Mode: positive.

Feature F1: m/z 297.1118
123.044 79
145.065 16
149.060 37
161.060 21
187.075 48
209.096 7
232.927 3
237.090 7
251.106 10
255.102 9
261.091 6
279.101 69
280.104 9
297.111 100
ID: C18H17O4+; most likely C18H16O4 as [M+H]+. No structure assigned. (p = 0.90). Retention time: 2.7 min.
Candidates, with the chance of each: Oc1cc(O)cc(C=CC=CC=Cc2cc(O)cc(O)c2)c1 as [M+H]+ (30%); 4'-Hydroxyenterolactone, O=C1OCC(Cc2ccc(O)c(O)c2)C1Cc1cccc(O)c1 as [M+H-H2O]+ (4%); not listed (66%)
Peaks: m/z 123.044 C7H7O2+; m/z 145.065 C10H9O+; m/z 149.060 C9H9O2+; m/z 161.060 C10H9O2+; m/z 187.075 C12H11O2+; m/z 209.096 C15H13O+; m/z 237.090 C16H13O2+; m/z 251.106 C17H15O2+; m/z 255.102 C16H15O3+; m/z 261.091 C18H13O2+; m/z 279.101 C18H15O3+; m/z 297.111 C18H17O4+ precursor

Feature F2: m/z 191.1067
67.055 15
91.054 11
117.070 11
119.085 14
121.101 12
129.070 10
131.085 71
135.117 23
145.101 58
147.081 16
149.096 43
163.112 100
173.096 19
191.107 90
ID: Ion formula C12H15O2+; adduct and structure open. (p = 1.00). Retention time: 2.7 min.
Peaks: m/z 67.055 C5H7+; m/z 91.054 C7H7+; m/z 117.070 C9H9+; m/z 119.085 C9H11+; m/z 121.101 C9H13+; m/z 129.070 C10H9+; m/z 131.085 C10H11+; m/z 135.117 C10H15+; m/z 145.101 C11H13+; m/z 147.081 C10H11O+; m/z 149.096 C10H13O+; m/z 163.112 C11H15O+; m/z 173.096 C12H13O+; m/z 191.107 C12H15O2+ precursor

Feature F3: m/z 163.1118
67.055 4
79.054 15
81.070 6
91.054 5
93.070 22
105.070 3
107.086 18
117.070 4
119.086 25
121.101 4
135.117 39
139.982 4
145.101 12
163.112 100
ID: Ion formula C11H15O+; adduct and structure open. (p = 1.00). Retention time: 2.7 min.
Peaks: m/z 67.055 C5H7+; m/z 79.054 C6H7+; m/z 81.070 C6H9+; m/z 91.054 C7H7+; m/z 93.070 C7H9+; m/z 105.070 C8H9+; m/z 107.086 C8H11+; m/z 117.070 C9H9+; m/z 119.086 C9H11+; m/z 121.101 C9H13+; m/z 135.117 C10H15+; m/z 145.101 C11H13+; m/z 163.112 C11H15O+ precursor

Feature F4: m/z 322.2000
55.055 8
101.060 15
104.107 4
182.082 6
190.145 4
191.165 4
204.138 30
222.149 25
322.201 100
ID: Ion formula C18H28NO4+; adduct and structure open. (p = 1.00). Retention time: 2.8 min.
Peaks: m/z 55.055 C4H7+; m/z 101.060 C5H9O2+; m/z 104.107 C5H14NO+; m/z 182.082 C9H12NO3+; m/z 190.145 C9H20NO3+; m/z 204.138 C13H18NO+; m/z 222.149 C13H20NO2+; m/z 322.201 C18H28NO4+ precursor

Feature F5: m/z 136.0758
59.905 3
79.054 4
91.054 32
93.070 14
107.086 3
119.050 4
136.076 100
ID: Ion formula C8H10NO+; adduct and structure open. (p = 1.00). Retention time: 2.8 min.
Peaks: m/z 79.054 C6H7+; m/z 91.054 C7H7+; m/z 93.070 C7H9+; m/z 119.050 C8H7O+; m/z 136.076 C8H10NO+ precursor

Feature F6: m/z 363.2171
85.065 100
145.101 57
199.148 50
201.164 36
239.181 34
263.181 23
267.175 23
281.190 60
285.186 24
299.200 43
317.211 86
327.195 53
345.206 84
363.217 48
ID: C21H31O5+; most likely C21H30O5 as [M+H]+. No structure assigned. Class: Steroids and steroid derivatives. (p = 0.91). Retention time: 2.9 min.
Candidates for C21H30O5 [M+H]+, with the chance of each: 5beta-Dihydroaldosterone, CC12CCC(=O)CC1CCC1C2C(O)CC2(C=O)C(C(=O)CO)CCC12 (10%); CC(=O)C1CCC2C3CCC4CC(=O)CCC4(C)C3C(O)CC12C(=O)O (5%); not listed (85%)
Peaks: m/z 85.065 C5H9O+; m/z 145.101 C11H13+; m/z 199.148 C15H19+; m/z 201.164 C15H21+; m/z 267.175 C19H23O+; m/z 281.190 C20H25O+; m/z 285.186 C19H25O2+; m/z 299.200 C20H27O2+; m/z 317.211 C20H29O3+; m/z 327.195 C21H27O3+; m/z 345.206 C21H29O4+; m/z 363.217 C21H31O5+ precursor

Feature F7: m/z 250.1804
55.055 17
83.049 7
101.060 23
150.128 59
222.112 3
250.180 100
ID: Ion formula C15H24NO2+; adduct and structure open. (p = 1.00). Retention time: 2.9 min.
Peaks: m/z 55.055 C4H7+; m/z 83.049 C5H7O+; m/z 101.060 C5H9O2+; m/z 150.128 C10H16N+; m/z 250.180 C15H24NO2+ precursor

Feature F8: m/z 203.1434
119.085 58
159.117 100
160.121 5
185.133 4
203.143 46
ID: Ion formula C14H19O+; adduct and structure open. (p = 0.99). Retention time: 3.0 min.
Peaks: m/z 119.085 C9H11+; m/z 159.117 C12H15+; m/z 185.133 C14H17+; m/z 203.143 C14H19O+ precursor

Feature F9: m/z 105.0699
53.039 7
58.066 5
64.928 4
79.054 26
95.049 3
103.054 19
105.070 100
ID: Ion formula C8H9+; adduct and structure open. (p = 1.00). Retention time: 3.0 min.
Peaks: m/z 53.039 C4H5+; m/z 79.054 C6H7+; m/z 105.070 C8H9+ precursor

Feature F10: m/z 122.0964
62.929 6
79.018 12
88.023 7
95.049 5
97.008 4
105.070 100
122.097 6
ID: Ion formula C8H12N+; adduct and structure open. Class: Benzene and substituted derivatives. (p = 1.00). Retention time: 3.0 min.
Peaks: m/z 105.070 C8H9+; m/z 122.097 C8H12N+ precursor

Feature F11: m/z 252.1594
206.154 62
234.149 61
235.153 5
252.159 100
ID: C14H22NO3+; most likely C14H21NO3 as [M+H]+. No structure assigned. (p = 0.93). Retention time: 3.0 min.
Candidates for C14H21NO3 [M+H]+, with the chance of each: CC(C)CC(NCCc1ccc(O)cc1)C(=O)O (10%); 8-(5-hydroxy-6-methyl-2-pyridinyl)octanoic acid, Cc1nc(CCCCCCCC(=O)O)ccc1O (6%); 2-[(2-hydroxy-2-phenylethyl)amino]-4-methylpentanoic acid, CC(C)CC(NCC(O)c1ccccc1)C(=O)O (5%); not listed (79%)
Peaks: m/z 206.154 C13H20NO+; m/z 234.149 C14H20NO2+; m/z 252.159 C14H22NO3+ precursor

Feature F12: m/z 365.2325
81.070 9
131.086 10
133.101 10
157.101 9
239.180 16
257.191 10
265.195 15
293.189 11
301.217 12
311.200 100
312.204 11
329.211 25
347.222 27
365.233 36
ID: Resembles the [M+H]+ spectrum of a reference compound (CC(CCC(=O)O)C1CCC2C3C(=O)C(O)C4CC(O)CCC4(C)C3CCC12C, m/z 407.2792); the precursor differs by -C3H6. 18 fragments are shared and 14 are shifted. Likely C21H32O5, observed as [M+H]+. The scaffold is a hypothesis. Retention time: 3.0 min.
Peaks: m/z 81.070 C6H9+; m/z 131.086 C10H11+; m/z 133.101 C10H13+; m/z 157.101 C12H13+; m/z 239.180 C18H23+; m/z 265.195 C20H25+; m/z 293.189 C21H25O+; m/z 301.217 C20H29O2+; m/z 311.200 C21H27O2+; m/z 329.211 C21H29O3+; m/z 347.222 C21H31O4+; m/z 365.233 C21H33O5+ precursor

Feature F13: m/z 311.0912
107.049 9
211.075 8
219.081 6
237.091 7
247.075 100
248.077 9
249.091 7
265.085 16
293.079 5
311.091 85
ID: C18H15O5+; most likely C18H14O5 as [M+H]+. No structure assigned. (p = 0.97). Retention time: 3.2 min.
Peaks: m/z 107.049 C7H7O+; m/z 211.075 C14H11O2+; m/z 219.081 C16H11O+; m/z 237.091 C16H13O2+; m/z 247.075 C17H11O2+; m/z 249.091 C17H13O2+; m/z 265.085 C17H13O3+; m/z 311.091 C18H15O5+ precursor

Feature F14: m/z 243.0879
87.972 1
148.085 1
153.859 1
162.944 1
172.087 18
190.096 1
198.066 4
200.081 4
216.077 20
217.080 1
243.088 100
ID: Level 2: lumichrome | C12H10N4O2 | [M+H]+ | Cc1cc2nc3nc(O)nc(O)c3nc2cc1C. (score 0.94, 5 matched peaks). Retention time: 3.2 min.
Peaks: m/z 172.087 C10H10N3+; m/z 198.066 C11H8N3O+; m/z 200.081 C11H10N3O+; m/z 216.077 C11H10N3O2+; m/z 243.088 C12H11N4O2+ precursor

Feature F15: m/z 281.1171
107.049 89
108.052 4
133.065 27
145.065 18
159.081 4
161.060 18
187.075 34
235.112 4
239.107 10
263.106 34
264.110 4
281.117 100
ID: Ion formula C18H17O3+; adduct and structure open. (p = 1.00). Retention time: 3.3 min.
Peaks: m/z 107.049 C7H7O+; m/z 133.065 C9H9O+; m/z 145.065 C10H9O+; m/z 159.081 C11H11O+; m/z 161.060 C10H9O2+; m/z 187.075 C12H11O2+; m/z 235.112 C17H15O+; m/z 239.107 C16H15O2+; m/z 263.106 C18H15O2+; m/z 281.117 C18H17O3+ precursor

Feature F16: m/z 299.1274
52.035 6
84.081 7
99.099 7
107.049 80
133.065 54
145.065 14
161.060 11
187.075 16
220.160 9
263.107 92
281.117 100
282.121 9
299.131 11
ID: Putatively Enterolactone (C18H18O4, [M+H]+): O=C1OCC(Cc2cccc(O)c2)C1Cc1cccc(O)c1 Isomers are not excluded. Class: Lignans, neolignans and related compounds / Furanoid lignans. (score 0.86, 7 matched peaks). Retention time: 3.3 min.
Peaks: m/z 107.049 C7H7O+; m/z 133.065 C9H9O+; m/z 145.065 C10H9O+; m/z 161.060 C10H9O2+; m/z 187.075 C12H11O2+; m/z 263.107 C18H15O2+; m/z 281.117 C18H17O3+; m/z 299.131 C18H19O4+ precursor

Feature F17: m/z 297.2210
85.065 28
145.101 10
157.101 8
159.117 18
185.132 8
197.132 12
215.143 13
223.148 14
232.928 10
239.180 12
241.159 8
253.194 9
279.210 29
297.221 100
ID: Ion formula C21H29O+; adduct and structure open. Class: Steroids and steroid derivatives. (p = 0.96). Retention time: 3.3 min.
Peaks: m/z 85.065 C5H9O+; m/z 145.101 C11H13+; m/z 157.101 C12H13+; m/z 159.117 C12H15+; m/z 185.132 C14H17+; m/z 197.132 C15H17+; m/z 215.143 C15H19O+; m/z 223.148 C17H19+; m/z 239.180 C18H23+; m/z 241.159 C17H21O+; m/z 253.194 C19H25+; m/z 279.210 C21H27+; m/z 297.221 C21H29O+ precursor

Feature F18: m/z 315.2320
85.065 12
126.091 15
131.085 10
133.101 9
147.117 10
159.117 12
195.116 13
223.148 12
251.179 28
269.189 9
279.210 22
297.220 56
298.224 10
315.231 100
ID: Ion formula C21H31O2+; adduct and structure open. Class: Steroids and steroid derivatives. (p = 1.00). Retention time: 3.3 min.
Peaks: m/z 85.065 C5H9O+; m/z 131.085 C10H11+; m/z 133.101 C10H13+; m/z 147.117 C11H15+; m/z 159.117 C12H15+; m/z 251.179 C19H23+; m/z 279.210 C21H27+; m/z 297.220 C21H29O+; m/z 315.231 C21H31O2+ precursor

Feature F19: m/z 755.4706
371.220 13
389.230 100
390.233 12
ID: Ion formula C42H68NaO10+; adduct and structure open. Class: Fatty Acyls. (p = 0.95). Retention time: 3.3 min.
Peaks: m/z 371.220 C21H32NaO4+; m/z 389.230 C21H34NaO5+

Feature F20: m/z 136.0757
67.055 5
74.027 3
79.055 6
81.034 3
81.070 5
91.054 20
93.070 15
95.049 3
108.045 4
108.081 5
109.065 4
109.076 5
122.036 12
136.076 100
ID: Ion formula C8H10NO+; adduct and structure open. (p = 0.98). Retention time: 3.4 min.
Peaks: m/z 67.055 C5H7+; m/z 79.055 C6H7+; m/z 81.034 C5H5O+; m/z 81.070 C6H9+; m/z 91.054 C7H7+; m/z 93.070 C7H9+; m/z 95.049 C6H7O+; m/z 108.045 C6H6NO+; m/z 108.081 C7H10N+; m/z 109.065 C7H9O+; m/z 136.076 C8H10NO+ precursor

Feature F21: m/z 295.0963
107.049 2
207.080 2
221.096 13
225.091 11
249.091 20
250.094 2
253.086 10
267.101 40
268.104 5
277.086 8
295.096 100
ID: Ion formula C18H15O4+; adduct and structure open. (p = 1.00). Retention time: 3.4 min.
Peaks: m/z 107.049 C7H7O+; m/z 207.080 C15H11O+; m/z 221.096 C16H13O+; m/z 225.091 C15H13O2+; m/z 249.091 C17H13O2+; m/z 253.086 C16H13O3+; m/z 267.101 C17H15O3+; m/z 277.086 C18H13O3+; m/z 295.096 C18H15O4+ precursor

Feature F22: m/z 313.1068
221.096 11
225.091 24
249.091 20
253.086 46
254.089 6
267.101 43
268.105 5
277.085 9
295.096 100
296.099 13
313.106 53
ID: C18H17O5+; most likely C18H16O5 as [M+H]+. No structure assigned. (p = 0.90). Retention time: 3.4 min.
Peaks: m/z 221.096 C16H13O+; m/z 225.091 C15H13O2+; m/z 249.091 C17H13O2+; m/z 253.086 C16H13O3+; m/z 267.101 C17H15O3+; m/z 277.085 C18H13O3+; m/z 295.096 C18H15O4+; m/z 313.106 C18H17O5+ precursor

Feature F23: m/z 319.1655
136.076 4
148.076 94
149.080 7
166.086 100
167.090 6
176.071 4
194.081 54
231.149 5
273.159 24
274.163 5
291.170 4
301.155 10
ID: C17H23N2O4+; most likely C17H22N2O4 as [M+H]+. No structure assigned. (p = 0.86). Retention time: 3.5 min.
Peaks: m/z 136.076 C8H10NO+; m/z 148.076 C9H10NO+; m/z 166.086 C9H12NO2+; m/z 176.071 C10H10NO2+; m/z 194.081 C10H12NO3+; m/z 231.149 C14H19N2O+; m/z 273.159 C16H21N2O2+; m/z 291.170 C16H23N2O3+; m/z 301.155 C17H21N2O3+

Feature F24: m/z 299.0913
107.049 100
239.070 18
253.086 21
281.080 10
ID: Ion formula C17H15O5+; adduct and structure open. (p = 1.00). Retention time: 3.5 min.
Peaks: m/z 107.049 C7H7O+; m/z 239.070 C15H11O3+; m/z 253.086 C16H13O3+; m/z 281.080 C17H13O4+

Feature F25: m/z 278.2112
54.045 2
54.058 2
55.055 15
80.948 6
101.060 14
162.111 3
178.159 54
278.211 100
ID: Ion formula C17H28NO2+; adduct and structure open. (p = 1.00). Retention time: 3.5 min.
Peaks: m/z 55.055 C4H7+; m/z 101.060 C5H9O2+; m/z 178.159 C12H20N+; m/z 278.211 C17H28NO2+ precursor

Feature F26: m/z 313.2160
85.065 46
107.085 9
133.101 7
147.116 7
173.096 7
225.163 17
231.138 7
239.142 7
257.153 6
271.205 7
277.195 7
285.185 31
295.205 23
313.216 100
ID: Ion formula C21H29O2+; adduct and structure open. Class: Steroids and steroid derivatives. (p = 1.00). Retention time: 3.6 min.
Peaks: m/z 85.065 C5H9O+; m/z 107.085 C8H11+; m/z 133.101 C10H13+; m/z 147.116 C11H15+; m/z 173.096 C12H13O+; m/z 225.163 C17H21+; m/z 231.138 C15H19O2+; m/z 239.142 C17H19O+; m/z 257.153 C17H21O2+; m/z 271.205 C19H27O+; m/z 277.195 C21H25+; m/z 285.185 C19H25O2+; m/z 295.205 C21H27O+; m/z 313.216 C21H29O2+ precursor

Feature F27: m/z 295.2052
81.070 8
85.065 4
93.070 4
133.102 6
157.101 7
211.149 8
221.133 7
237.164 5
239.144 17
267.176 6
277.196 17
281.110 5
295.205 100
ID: Ion formula C21H27O+; adduct and structure open. Class: Steroids and steroid derivatives. (p = 0.97). Retention time: 3.6 min.
Peaks: m/z 81.070 C6H9+; m/z 85.065 C5H9O+; m/z 93.070 C7H9+; m/z 133.102 C10H13+; m/z 157.101 C12H13+; m/z 211.149 C16H19+; m/z 221.133 C17H17+; m/z 237.164 C18H21+; m/z 239.144 C17H19O+; m/z 277.196 C21H25+; m/z 295.205 C21H27O+ precursor

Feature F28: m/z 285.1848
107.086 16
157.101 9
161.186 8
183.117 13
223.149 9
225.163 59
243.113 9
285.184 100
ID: Ion formula C19H25O2+; adduct and structure open. (p = 0.99). Retention time: 3.6 min.
Peaks: m/z 107.086 C8H11+; m/z 157.101 C12H13+; m/z 183.117 C14H15+; m/z 223.149 C17H19+; m/z 225.163 C17H21+; m/z 285.184 C19H25O2+ precursor

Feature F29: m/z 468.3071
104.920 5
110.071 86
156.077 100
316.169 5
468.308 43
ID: Ion formula C24H42N3O6+; adduct and structure open. (p = 0.90). Retention time: 3.6 min.
Candidates for C24H41N3O6 [M+H]+, with the chance of each: CCCCCCCCC1OOC(CCCCCCCC(=O)NC(Cc2cnc[nH]2)C(=O)O)O1 (in silico) (10%); not listed (90%)
Peaks: m/z 110.071 C5H8N3+; m/z 156.077 C6H10N3O2+; m/z 468.308 C24H42N3O6+ precursor

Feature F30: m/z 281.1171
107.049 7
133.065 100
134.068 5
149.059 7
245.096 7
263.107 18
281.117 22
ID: Ion formula C18H17O3+; adduct and structure open. Class: Furanoid lignans. (p = 0.98). Retention time: 3.6 min.
Peaks: m/z 107.049 C7H7O+; m/z 133.065 C9H9O+; m/z 149.059 C9H9O2+; m/z 245.096 C18H13O+; m/z 263.107 C18H15O2+; m/z 281.117 C18H17O3+ precursor

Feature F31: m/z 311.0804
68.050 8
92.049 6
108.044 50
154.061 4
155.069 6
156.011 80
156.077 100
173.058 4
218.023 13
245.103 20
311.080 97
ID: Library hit: Sulfadimethoxine; C12H14N4O4S; [M+H]+; n1c(OC)cc(NS(=O)(=O)c2ccc(N)cc2)nc1OC. The isomer Sulfadoxine (COc1ncnc(NS(=O)(=O)c2ccc(N)cc2)c1OC) fits about as well. Class: Benzenoids > Benzene and substituted derivatives. Retention time: 3.6 min.
Peaks: m/z 92.049 C6H6N+; m/z 108.044 C6H6NO+; m/z 154.061 C6H8N3O2+; m/z 156.011 C6H6NO2S+; m/z 156.077 C6H10N3O2+; m/z 218.023 C6H8N3O4S+; m/z 245.103 C12H13N4O2+; m/z 311.080 C12H15N4O4S+ precursor

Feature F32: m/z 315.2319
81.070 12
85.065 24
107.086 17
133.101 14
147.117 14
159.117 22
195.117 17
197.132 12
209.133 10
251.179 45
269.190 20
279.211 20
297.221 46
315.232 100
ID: Ion formula C21H31O2+; adduct and structure open. Class: Steroids and steroid derivatives. (p = 1.00). Retention time: 3.6 min.
Candidates, with the chance of each: 7-Dehydropregnenolone, CC(=O)C1CCC2C3=CC=C4CC(O)CCC4(C)C3CCC12C as [M+H]+ (23%); Alfaxalone, CC(=O)C1CCC2C3CCC4CC(O)CCC4(C)C3C(=O)CC12C as [M+H-H2O]+ (14%); 7alpha-hydroxypregnenolone, CC(=O)C1CCC2C3C(O)C=C4CC(O)CCC4(C)C3CCC12C as [M+H-H2O]+ (3%); not listed (60%)
Peaks: m/z 81.070 C6H9+; m/z 85.065 C5H9O+; m/z 107.086 C8H11+; m/z 133.101 C10H13+; m/z 147.117 C11H15+; m/z 159.117 C12H15+; m/z 197.132 C15H17+; m/z 251.179 C19H23+; m/z 269.190 C19H25O+; m/z 279.211 C21H27+; m/z 297.221 C21H29O+; m/z 315.232 C21H31O2+ precursor

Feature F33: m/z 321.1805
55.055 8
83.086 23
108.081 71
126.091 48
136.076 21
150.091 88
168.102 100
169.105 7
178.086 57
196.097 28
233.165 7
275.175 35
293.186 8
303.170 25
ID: C17H25N2O4+; most likely C17H24N2O4 as [M+H]+. No structure assigned. (p = 0.92). Retention time: 3.7 min.
Peaks: m/z 55.055 C4H7+; m/z 83.086 C6H11+; m/z 108.081 C7H10N+; m/z 126.091 C7H12NO+; m/z 136.076 C8H10NO+; m/z 150.091 C9H12NO+; m/z 168.102 C9H14NO2+; m/z 178.086 C10H12NO2+; m/z 196.097 C10H14NO3+; m/z 233.165 C14H21N2O+; m/z 275.175 C16H23N2O2+; m/z 293.186 C16H25N2O3+; m/z 303.170 C17H23N2O3+

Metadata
Species: Rattus norvegicus
Instrument: Q Exactive
Material: cecum
Extract: 50% MeOH
Method: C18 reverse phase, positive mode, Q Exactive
Setting: site MI
Study: CMI - SEED - Cecum Metabolomics
Tags: rat, cecum, SEED, CMI
